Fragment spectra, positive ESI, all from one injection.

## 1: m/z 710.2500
81.0701; 26 [C6H9+]
83.0492; 15 [C5H7O+]
93.0700; 16 [C7H9+]
105.0700; 16 [C8H9+]
107.0856; 38 [C8H11+]
109.1012; 19 [C8H13+]
121.1012; 17
131.0856; 18 [C10H11+]
133.1012; 26 [C10H13+]
143.0857; 16 [C11H11+]
145.1012; 36 [C11H13+]
146.0273; 17 [C5H8NO2S+]
147.1168; 21 [C11H15+]
155.0857; 14 [C12H11+]
157.1013; 61 [C12H13+]
159.1169; 50 [C12H15+]
171.1167; 19 [C13H15+]
181.0494; 23 [C9H9O4+]
209.1328; 14
211.1479; 14 [C16H19+]
253.1950; 100 [C19H25+]
254.1985; 20
262.0382; 14 [C9H12NO6S+]
278.0322; 17 [C9H12NO7S+]
279.2103; 52
297.2204; 30
329.1934; 14
351.1627; 17 [C19H27O4S+]
Assignment: Precursor ion composition C21H48N3O21S+; no structure assigned. RT 2.2 min.

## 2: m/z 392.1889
79.0545; 2
81.0701; 9 [C6H9+]
93.0700; 5 [C7H9+]
95.0856; 3
107.0856; 19 [C8H11+]
109.1013; 3
121.0649; 4
122.0271; 7 [C3H8NO2S+]
133.0649; 29 [C9H9O+]
134.0680; 3
145.0649; 3
149.0235; 5 [C8H5O3+]
157.0650; 44 [C11H9O+]
158.0684; 6
159.0806; 53 [C11H11O+]
159.1165; 2
160.0840; 6
173.0961; 2
183.0806; 3
185.0961; 2
197.0962; 8 [C14H13O+]
198.1021; 2
199.1117; 3
211.1120; 3
253.1588; 100 [C18H21O+]
254.1621; 20
271.1692; 54 [C18H23O2+]
272.1725; 12
Assignment: Ion formula C21H30NO4S+; adduct and structure open. Class: Steroids and steroid derivatives. RT 2.2 min.

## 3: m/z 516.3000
79.0545; 28 [C6H7+]
81.0701; 67 [C6H9+]
83.0494; 89 [C5H7O+]
91.0544; 24 [C7H7+]
93.0700; 45 [C7H9+]
95.0493; 25 [C6H7O+]
95.0856; 38 [C7H11+]
99.0805; 41 [C6H11O+]
105.0700; 32 [C8H9+]
107.0856; 44 [C8H11+]
109.1013; 33 [C8H13+]
119.0856; 38 [C9H11+]
121.1013; 37
122.0270; 34
126.0220; 100 [C2H8NO3S+]
127.1118; 35
131.0856; 33 [C10H11+]
133.1012; 36 [C10H13+]
135.0806; 23 [C9H11O+]
145.1013; 45 [C11H13+]
147.1169; 30 [C11H15+]
157.1013; 25 [C12H13+]
159.1170; 50 [C12H15+]
161.1328; 29 [C12H17+]
173.1326; 25 [C13H17+]
337.2523; 27
462.2709; 24
497.2938; 23
Assignment: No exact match. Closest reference: Taurodeoxycholic acid, CC(CCC(=O)NCCS(=O)(=O)O)C1CCC2C3CCC4CC(O)CCC4(C)C3CC(O)C12C ([M+H]+ 500.3040), shifted by +15.9949 (+O). Ion C26H46NO7S+, neutral C26H45NO7S. Treat the relationship as a lead only. RT 2.3 min.

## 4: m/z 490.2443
71.0495; 3
81.0701; 6 [C6H9+]
84.0446; 9 [C4H6NO+]
89.0598; 5 [C4H9O2+]
93.0701; 6 [C7H9+]
95.0493; 4
95.0857; 5 [C7H11+]
97.0649; 7 [C6H9O+]
98.0602; 5 [C5H8NO+]
107.0857; 6 [C8H11+]
109.0650; 4
109.1014; 5 [C8H13+]
119.0856; 4
121.1013; 4
125.0962; 5 [C8H13O+]
126.0550; 36 [C6H8NO2+]
133.1014; 4 [C10H13+]
138.0551; 100 [C7H8NO2+]
139.0586; 6
144.0657; 20 [C6H10NO3+]
145.1013; 4 [C11H13+]
147.1170; 4
159.1170; 4
168.0657; 32 [C8H10NO3+]
186.0762; 31 [C8H12NO4+]
197.0809; 14 [C10H13O4+]
204.0869; 50 [C8H14NO5+]
205.0900; 4
Assignment: Likely formula C26H35NO8 ([M+H]+, ion C26H36NO8+). RT 2.3 min.
Ranked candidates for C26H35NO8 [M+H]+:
0.17 CC(=O)NC1C(OC2CC(=O)C3(C)CCC4c5ccc(O)cc5CCC4C23)OC(CO)C(O)C1O
0.06 CC(=O)NC1C(OC2CC3C4CCc5cc(O)ccc5C4CCC3(C)C2=O)OC(CO)C(O)C1O (in silico)
0.77 other

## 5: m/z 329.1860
91.0543; 65 [C7H7+ benzyl/tropylium]
92.0576; 5
99.0441; 4
107.0856; 3
125.0962; 3
127.0754; 4
133.1011; 4 [C10H13+ (*C(C)CCc1ccccc1)]
162.0551; 100 [C9H8NO2+]
163.0587; 10
164.0706; 15 [C9H10NO2+]
165.0548; 6 [C9H9O3+]
167.1069; 4
179.0817; 19 [C9H11N2O2+]
180.0655; 5 [C9H10NO3+ (*CC(O)c1ccc(O)c(C(N)=O)c1)]
183.1018; 8
190.0863; 16 [C11H12NO2+]
207.1133; 34 [C11H15N2O2+]
208.1161; 4
211.0754; 3
277.1431; 4
293.1742; 3
294.1484; 28 [C19H20NO2+ (H2O + NH3 lost)]
295.1523; 9
311.1748; 86 [C19H23N2O2+ (H2O lost)]
312.1558; 6
312.1782; 14
313.1627; 3
329.1869; 9 [C19H25N2O3+ precursor]
Assignment: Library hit: labetalol; C19H24N2O3; [M+H]+; c1ccc(CCC(C)NCC(O)c2ccc(O)c(C(N)=O)c2)cc1. Belongs to Benzene and substituted derivatives. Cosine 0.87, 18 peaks. RT 2.4 min.

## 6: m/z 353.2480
81.0701; 26 [C6H9+]
91.0543; 9 [C7H7+]
93.0700; 19 [C7H9+]
95.0856; 23 [C7H11+]
99.0442; 10 [C5H7O2+]
105.0699; 16 [C8H9+]
107.0856; 21 [C8H11+]
117.0699; 16 [C9H9+]
119.0856; 20 [C9H11+]
121.1013; 18
131.0856; 28 [C10H11+]
133.1012; 16 [C10H13+]
135.1167; 10 [C10H15+]
143.0857; 33 [C11H11+]
145.1012; 29 [C11H13+]
147.1168; 11 [C11H15+]
157.1014; 35 [C12H13+]
159.1171; 22 [C12H15+]
169.1011; 9 [C13H13+]
171.1169; 18 [C13H15+]
173.1325; 10 [C13H17+]
183.1169; 13 [C14H15+]
185.1325; 13 [C14H17+]
197.1327; 19 [C15H17+]
211.1483; 23 [C16H19+]
225.1642; 12 [C17H21+]
335.2370; 11 [C24H31O+ (H2O lost)]
353.2478; 100 [C24H33O2+ precursor]
Assignment: Ion formula C24H33O2+; adduct and structure open. Class: Steroids and steroid derivatives. RT 2.5 min.

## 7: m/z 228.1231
95.0855; 2
105.0335; 27 [C7H5O+]
106.0369; 2
111.0441; 5 [C6H7O2+]
149.0598; 100 [C9H9O2+ (C2H9NO2 lost)]
150.0631; 11
153.1273; 3
163.1118; 3
181.1223; 3
211.0965; 2
Assignment: Ion formula C11H18NO4+; adduct and structure open. Class: Benzene and substituted derivatives. RT 2.5 min.

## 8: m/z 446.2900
76.0396; 23 [C2H6NO2+]
81.0701; 20 [C6H9+]
93.0700; 20 [C7H9+]
95.0856; 24 [C7H11+]
105.0699; 22 [C8H9+]
107.0856; 24 [C8H11+]
109.1012; 13 [C8H13+]
119.0856; 20 [C9H11+]
121.1013; 17
131.0856; 15 [C10H11+]
133.1012; 20 [C10H13+]
145.1012; 52 [C11H13+]
147.1169; 29 [C11H15+]
157.1013; 18 [C12H13+]
159.1169; 21 [C12H15+]
161.1327; 14 [C12H17+]
197.1326; 26 [C15H17+]
199.1482; 22 [C15H19+]
211.1484; 15 [C16H19+]
213.1639; 18 [C16H21+]
307.2415; 100 [C23H31+]
308.2450; 30
335.2368; 37 [C24H31O+]
353.2477; 66 [C24H33O2+ (C2H7NO3 lost)]
354.2510; 19
371.2583; 23 [C24H35O3+ (C2H5NO2 lost)]
410.2696; 14 [C26H36NO3+ (2 H2O lost)]
446.2899; 44 [C26H40NO5+ precursor]
Assignment: Ion formula C26H40NO5+; adduct and structure open. Class: Steroids and steroid derivatives. RT 2.5 min.

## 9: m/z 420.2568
76.0218; 5 [C2H6NS+]
81.0701; 11 [C6H9+]
85.0649; 9 [C5H9O+]
89.0598; 12
93.0700; 6 [C7H9+]
95.0856; 8 [C7H11+]
105.0700; 6 [C8H9+]
107.0856; 13 [C8H11+]
109.1012; 5 [C8H13+]
111.0804; 8 [C7H11O+]
119.0855; 7 [C9H11+]
121.1011; 6
122.0270; 100 [C3H8NO2S+]
133.0860; 6
135.1167; 5 [C10H15+]
145.1013; 5 [C11H13+]
147.1169; 7 [C11H15+]
159.1168; 6 [C12H15+]
161.1326; 7 [C12H17+]
173.1324; 5 [C13H17+]
187.1481; 6 [C14H19+]
255.2106; 7 [C19H27+]
281.2260; 31 [C21H29+]
282.2292; 8
299.2363; 73 [C21H31O+]
300.2397; 18
403.2299; 18 [C24H35O3S+ (NH3 lost)]
420.2567; 13 [C24H38NO3S+ precursor]
Assignment: Ion formula C24H38NO3S+; adduct and structure open. RT 2.5 min.

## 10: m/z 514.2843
81.0700; 12 [C6H9+]
93.0700; 10 [C7H9+]
95.0856; 15 [C7H11+]
105.0699; 8 [C8H9+]
107.0856; 14 [C8H11+]
109.1012; 10 [C8H13+]
119.0856; 10 [C9H11+]
121.1012; 12
123.0804; 8 [C8H11O+]
126.0220; 100 [C2H8NO3S+]
131.0857; 8
133.1012; 13 [C10H13+]
135.1168; 8
145.1012; 12 [C11H13+]
147.1169; 10 [C11H15+]
157.1013; 10 [C12H13+]
159.1169; 11 [C12H15+]
208.0639; 18 [C7H14NO4S+]
211.1482; 9 [C16H19+]
253.1950; 9
317.2260; 7 [C24H29+]
335.2366; 28 [C24H31O+]
336.2397; 8
353.2480; 18 [C24H33O2+]
371.2582; 10 [C24H35O3+]
460.2520; 10 [C26H38NO4S+ (3 H2O lost)]
478.2630; 15 [C26H40NO5S+ (2 H2O lost)]
496.2733; 16 [C26H42NO6S+ (H2O lost)]
Assignment: Level 3: related to the [M+H]+ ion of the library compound, CC(CCC(=O)NCCS(=O)(=O)O)C1CCC2C3C=CC4CC(=O)CCC4(C)C3CC(O)C12C, with +H2O (+18.0106 Da). Ion formula C26H44NO7S+. Reads as water added: a hydrated form, or a less dehydrated ion of the same compound. The formula is firmer than the structure. RT 2.5 min.

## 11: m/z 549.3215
81.0700; 9 [C6H9+]
89.0599; 6 [C4H9O2+]
93.0699; 7 [C7H9+]
95.0855; 11 [C7H11+]
107.0855; 10 [C8H11+]
109.1013; 9 [C8H13+]
119.0855; 7 [C9H11+]
121.1012; 8
123.0805; 7 [C8H11O+]
126.0220; 100 [C2H8NO3S+]
133.1012; 7 [C10H13+]
135.1167; 6 [C10H15+]
145.1011; 7 [C11H13+]
147.1169; 7 [C11H15+]
157.1015; 7 [C12H13+]
159.1170; 9 [C12H15+]
171.1169; 6 [C13H15+]
208.0638; 11 [C7H14NO4S+]
211.1484; 6 [C16H19+]
335.2368; 19
353.2477; 17
371.2583; 14 [C24H35O3+]
450.2742; 8
460.2518; 8 [C26H38NO4S+ (H11NO4 lost)]
478.2627; 21 [C26H40NO5S+ (H9NO3 lost)]
479.2659; 7
496.2732; 34 [C26H42NO6S+ (2 H2O + NH3 lost)]
497.2761; 11
Assignment: Likely formula C26H45NO8S ([M+NH4]+, ion C26H49N2O8S+). Class: Steroids and steroid derivatives. RT 2.6 min.

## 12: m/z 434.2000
76.0218; 6 [C2H6NS+]
81.0701; 12 [C6H9+]
89.0598; 7
93.0699; 9 [C7H9+]
95.0855; 5 [C7H11+]
107.0855; 17 [C8H11+]
109.1013; 4 [C8H13+]
118.0321; 5 [C4H8NOS+]
120.0809; 4
121.0648; 6 [C8H9O+]
122.0270; 51 [C3H8NO2S+]
130.0499; 11 [C5H8NO3+]
133.0648; 25 [C9H9O+]
133.0858; 4
146.0271; 5 [C5H8NO2S+]
157.0649; 49 [C11H9O+]
158.0683; 6
159.0806; 56 [C11H11O+]
159.1164; 3
160.0838; 6
164.0376; 31 [C5H10NO3S+]
173.0963; 3
197.0961; 8 [C14H13O+]
211.1119; 4
253.1586; 100 [C18H21O+]
254.1620; 22
271.1689; 19 [C18H23O2+]
272.1723; 5
Assignment: Likely formula C23H31NO5S ([M+H]+, ion C23H32NO5S+). Class: Steroids and steroid derivatives. RT 2.6 min.

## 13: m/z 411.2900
81.0700; 34 [C6H9+]
85.0650; 21 [C5H9O+]
93.0700; 24 [C7H9+]
95.0856; 21 [C7H11+]
105.0699; 18 [C8H9+]
107.0856; 28 [C8H11+]
109.1013; 16 [C8H13+]
119.0856; 18 [C9H11+]
121.1012; 22
125.0961; 18 [C8H13O+]
131.0856; 22 [C10H11+]
133.1011; 27 [C10H13+]
143.0857; 16 [C11H11+]
145.1013; 29 [C11H13+]
147.1168; 21 [C11H15+]
157.1013; 44 [C12H13+]
159.1170; 44 [C12H15+]
161.1327; 16 [C12H17+]
171.1170; 24 [C13H15+]
173.1325; 15 [C13H17+]
197.1326; 20 [C15H17+]
199.1483; 19 [C15H19+]
253.1950; 100 [C19H25+]
254.1984; 28
271.2054; 44 [C19H27O+]
337.2525; 15 [C24H33O+ (C3H6O2 lost)]
392.2256; 46
393.2290; 19
Assignment: Ion formula C27H39O3+; adduct and structure open. RT 2.6 min.

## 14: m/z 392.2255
81.0701; 14 [C6H9+]
93.0699; 8 [C7H9+]
95.0856; 8 [C7H11+]
105.0699; 7 [C8H9+]
107.0855; 12 [C8H11+]
119.0856; 6 [C9H11+]
121.1012; 9
131.0855; 7 [C10H11+]
133.1012; 9 [C10H13+]
135.1168; 6 [C10H15+]
143.0856; 11 [C11H11+]
145.1012; 21 [C11H13+]
147.1168; 10 [C11H15+]
149.0233; 6
157.1013; 31 [C12H13+]
159.1169; 36 [C12H15+]
171.1169; 21 [C13H15+]
173.1326; 6 [C13H17+]
183.1169; 7 [C14H15+]
185.1325; 6 [C14H17+]
197.1324; 20 [C15H17+]
199.1481; 11 [C15H19+]
211.1484; 7 [C16H19+]
253.1950; 100 [C19H25+]
254.1983; 25
271.2054; 42
272.2089; 8
392.2254; 31 [C22H34NO3S+ precursor]
Assignment: Level 3: related to the [M+H]+ ion of a known compound, CC(C=CC1=C(C)CCCC1(C)C)=CC=CC(C)=CCN(C)CCS(=O)(=O)O, with -CH4 (-16.0313 Da). Formula C22H33NO3S, [M+H]+. Treat the relationship as a lead only. RT 2.6 min.

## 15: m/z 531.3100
81.0701; 26 [C6H9+]
93.0700; 11 [C7H9+]
95.0855; 18 [C7H11+]
107.0856; 15 [C8H11+]
109.1013; 15 [C8H13+]
119.0855; 11 [C9H11+]
121.1012; 17
126.0220; 100 [C2H8NO3S+]
133.1012; 15 [C10H13+]
135.1167; 13 [C10H15+]
138.0549; 17 [C7H8NO2+]
145.1012; 16 [C11H13+]
147.1169; 17 [C11H15+]
159.1169; 20 [C12H15+]
161.1327; 15 [C12H17+]
173.1327; 12 [C13H17+]
204.0869; 13 [C8H14NO5+]
253.1952; 33 [C19H25+]
255.2106; 34 [C19H27+]
283.2416; 64 [C21H31+]
284.2449; 17
301.2521; 35 [C21H33O+]
335.2368; 21
353.2475; 13
371.2583; 14 [C24H35O3+]
460.2520; 16 [C26H38NO4S+ (H9NO3 lost)]
478.2625; 16 [C26H40NO5S+ (2 H2O + NH3 lost)]
496.2729; 18 [C26H42NO6S+ (H2O + NH3 lost)]
Assignment: Likely formula C26H43NO7S ([M+NH4]+, ion C26H47N2O7S+). Class: Steroids and steroid derivatives. RT 2.6 min.

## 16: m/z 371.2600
81.0701; 42 [C6H9+]
93.0700; 20 [C7H9+]
95.0856; 51 [C7H11+]
99.0442; 24
105.0700; 22 [C8H9+]
107.0857; 25 [C8H11+]
109.0648; 14
109.1012; 16 [C8H13+]
119.0856; 18 [C9H11+]
121.1012; 18
123.0805; 20 [C8H11O+]
131.0856; 16 [C10H11+]
133.1012; 26 [C10H13+]
145.1013; 24 [C11H13+]
147.1169; 20 [C11H15+]
149.0599; 29
153.0913; 13
157.1013; 39 [C12H13+]
159.1169; 27 [C12H15+]
175.1118; 14 [C12H15O+]
197.1327; 18 [C15H17+]
199.1483; 13 [C15H19+]
211.1486; 17 [C16H19+]
213.1638; 13
335.2364; 35 [C24H31O+ (2 H2O lost)]
353.2477; 100 [C24H33O2+ (H2O lost)]
354.2473; 26
371.2585; 37 [C24H35O3+ precursor]
Assignment: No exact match. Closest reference: Gitoxigenin, CC12CCC(O)CC1CCC1C2CCC2(C)C(C3=CC(=O)OC3)C(O)CC12O ([M+H-H2O]+ 373.2373), shifted by -1.9793 (+CH2 -O). That gives C24H35O3+. The formula is firmer than the structure. RT 2.6 min.

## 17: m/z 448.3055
76.0396; 100 [C2H6NO2+]
81.0701; 25 [C6H9+]
93.0700; 21 [C7H9+]
95.0856; 23 [C7H11+]
105.0699; 19 [C8H9+]
107.0856; 28 [C8H11+]
121.1012; 26
133.1012; 25 [C10H13+]
145.1012; 30 [C11H13+]
146.0448; 25 [C5H8NO4+]
147.1169; 25 [C11H15+]
158.0813; 58 [C7H12NO3+]
159.1170; 33 [C12H15+]
161.1326; 24 [C12H17+]
187.1482; 21 [C14H19+]
199.1481; 24 [C15H19+]
209.1328; 31 [C16H17+]
211.1483; 19 [C16H19+]
213.1639; 27 [C16H21+]
224.1287; 21 [C12H18NO3+]
227.1442; 26 [C16H19O+]
295.2410; 21 [C22H31+]
319.2419; 49 [C24H31+]
337.2525; 91 [C24H33O+]
338.2558; 26
412.2850; 82 [C26H38NO3+ (2 H2O lost)]
413.2883; 27
430.2955; 23 [C26H40NO4+ (H2O lost)]
Assignment: Ion formula C26H42NO5+; adduct and structure open. Class: Steroids and steroid derivatives. RT 2.6 min.

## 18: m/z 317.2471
81.0701; 46 [C6H9+]
85.0649; 53 [C5H9O+]
93.0700; 10 [C7H9+]
95.0855; 15 [C7H11+]
99.0441; 14
105.0700; 9 [C8H9+]
107.0856; 12 [C8H11+]
109.1012; 10 [C8H13+]
131.0856; 14 [C10H11+]
133.1012; 9 [C10H13+]
135.1167; 16 [C10H15+]
145.1012; 9 [C11H13+]
147.1169; 13 [C11H15+]
149.0598; 61
159.1169; 23 [C12H15+]
161.1326; 23 [C12H17+]
171.1168; 15 [C13H15+]
173.1325; 9 [C13H17+]
175.1482; 10 [C13H19+]
185.1326; 11 [C14H17+]
189.1274; 16
199.1481; 15 [C15H19+]
225.1642; 14
281.2260; 100 [C21H29+ (2 H2O lost)]
282.2296; 24
299.2364; 75 [C21H31O+ (H2O lost)]
300.2397; 21
317.2471; 18 [C21H33O2+ precursor]
Assignment: C21H32O2, [M+H]+: pregnenolone or an isomer (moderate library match). C1CC2C(CC=C3CC(O)CCC32C)C2CCC(C(C)=O)C12C. Belongs to Lipids and lipid-like molecules > Steroids and steroid derivatives. RT 2.6 min.

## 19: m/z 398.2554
59.0496; 31 [C3H7O+]
81.0701; 57 [C6H9+]
85.0286; 65 [C4H5O2+]
85.0649; 27 [C5H9O+]
93.0701; 37 [C7H9+]
95.0856; 43 [C7H11+]
97.0649; 25 [C6H9O+]
99.0442; 25 [C5H7O2+]
105.0700; 25 [C8H9+]
107.0857; 42 [C8H11+]
109.0649; 28 [C7H9O+]
109.1013; 41 [C8H13+]
119.0856; 31 [C9H11+]
121.1012; 30
123.0804; 25 [C8H11O+]
125.0961; 42 [C8H13O+]
127.1118; 24 [C8H15O+]
131.0704; 26 [C6H11O3+]
133.1012; 34 [C10H13+]
145.1015; 26 [C11H13+]
147.1169; 34 [C11H15+]
153.0911; 27 [C9H13O2+]
159.1171; 34 [C12H15+]
209.1170; 32 [C12H17O3+]
232.1181; 85 [C10H18NO5+]
255.2113; 32 [C19H27+]
299.2362; 24
398.2545; 100 [C21H36NO6+ precursor]
Assignment: Level 3: CAR 14:3;O2 | C21H35NO6 | [M+H]+. RT 2.7 min.

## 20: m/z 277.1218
81.0700; 2 [C6H9+]
85.0651; 2 [C5H9O+]
93.0700; 2 [C7H9+]
95.0856; 3 [C7H11+]
97.0648; 1 [C6H9O+]
105.0700; 1 [C8H9+]
107.0856; 2 [C8H11+]
109.0645; 2 [C7H9O+]
109.1012; 2
119.0857; 2 [C9H11+]
121.1012; 3
123.0805; 2 [C8H11O+]
133.1011; 2
135.0805; 1 [C9H11O+]
149.0964; 2
149.1326; 1
159.1169; 2
231.1172; 7 [C18H15+ (CH2O2 lost)]
232.1190; 2
236.0826; 2
249.0908; 17 [C17H13O2+ (C2H4 lost)]
249.1273; 6 [C18H17O+ (CO lost)]
250.0945; 4
259.1115; 19 [C19H15O+ (H2O lost)]
260.1148; 4
262.0986; 7 [C18H14O2+•]
263.1044; 3
277.1219; 100 [C19H17O2+ precursor]
Assignment: Ion formula C19H17O2+; adduct and structure open. RT 2.7 min.

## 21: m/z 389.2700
81.0701; 45 [C6H9+]
93.0699; 47 [C7H9+]
95.0855; 52 [C7H11+]
99.0441; 29 [C5H7O2+]
105.0700; 35 [C8H9+]
107.0855; 53 [C8H11+]
109.1014; 31 [C8H13+]
119.0856; 45 [C9H11+]
121.1012; 39
123.0804; 31 [C8H11O+]
125.0961; 44 [C8H13O+]
131.0856; 26 [C10H11+]
133.1011; 43 [C10H13+]
145.1012; 71 [C11H13+]
147.1169; 53 [C11H15+]
149.0962; 26 [C10H13O+]
157.1014; 28 [C12H13+]
159.1171; 38 [C12H15+]
161.1327; 26 [C12H17+]
197.1328; 33 [C15H17+]
199.1481; 42 [C15H19+]
213.1638; 32 [C16H21+]
307.2413; 100 [C23H31+ (CH6O4 lost)]
308.2447; 30
335.2339; 36
353.2476; 100 [C24H33O2+ (2 H2O lost)]
354.2462; 27
371.2592; 55 [C24H35O3+ (H2O lost)]
Assignment: Likely formula C24H36O4 ([M+H]+, ion C24H37O4+). Class: Steroids and steroid derivatives. RT 2.7 min.
Ranked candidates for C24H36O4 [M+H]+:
0.30 9(11),(5beta)-Cholenic acid-3alpha-ol-12-one, CC(CCC(=O)O)C1CCC2C3CCC4CC(O)CCC4(C)C3=CC(=O)C12C
0.09 3alpha-Hydroxy-15-oxo-5beta-chol-8-en-24-oic Acid, CC(CCC(=O)O)C1CC(=O)C2C3=C(CCC21C)C1(C)CCC(O)CC1CC3
0.61 other

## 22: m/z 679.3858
67.0547; 10 [C5H7+]
79.0545; 17 [C6H7+]
81.0337; 14 [C5H5O+]
81.0701; 24 [C6H9+]
83.0493; 16 [C5H7O+]
84.0809; 17 [C5H10N+]
89.0598; 28 [C4H9O2+]
93.0702; 21 [C7H9+]
95.0491; 15 [C6H7O+]
95.0854; 15 [C7H11+]
105.0699; 15 [C8H9+]
107.0854; 16 [C8H11+]
109.0646; 10 [C7H9O+]
109.1012; 19 [C8H13+]
119.0854; 15 [C9H11+]
121.1011; 17
126.0221; 35 [C2H8NO3S+]
131.0859; 10 [C10H11+]
133.0861; 14 [C6H13O3+]
145.1016; 13 [C11H13+]
147.1167; 12 [C11H15+]
161.1330; 14 [C12H17+]
201.1640; 21 [C15H21+]
208.0636; 12 [C7H14NO4S+]
215.1802; 12 [C16H23+]
339.2684; 10 [C24H35O+]
464.2829; 100 [C22H42NO9+]
465.2866; 31
Assignment: Likely formula C32H55NO11S ([M+NH4]+, ion C32H59N2O11S+). Class: Steroids and steroid derivatives. RT 2.8 min.
Ranked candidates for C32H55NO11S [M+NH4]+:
0.09 CC(CCC(=O)NCCS(=O)(=O)O)C1CCC2C3C(O)CC4CC(OC5OC(CO)C(O)C(O)C5O)CCC4(C)C3CCC12C (in silico)
0.03 CC(CCC(=O)NCCS(=O)(=O)O)C1CCC2C3C(OC4OC(CO)C(O)C(O)C4O)CC4CC(O)CCC4(C)C3CCC12C (in silico)
0.88 other

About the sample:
Species: Homo sapiens
Mass spectrometer: Q Exactive
Study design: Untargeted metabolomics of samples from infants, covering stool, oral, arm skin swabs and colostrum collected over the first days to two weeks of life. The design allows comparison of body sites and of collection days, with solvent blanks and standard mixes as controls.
Run details: material: feces; extract: ethanol-water (9:1); method: C18 reverse phase, positive ESI, Q Exactive
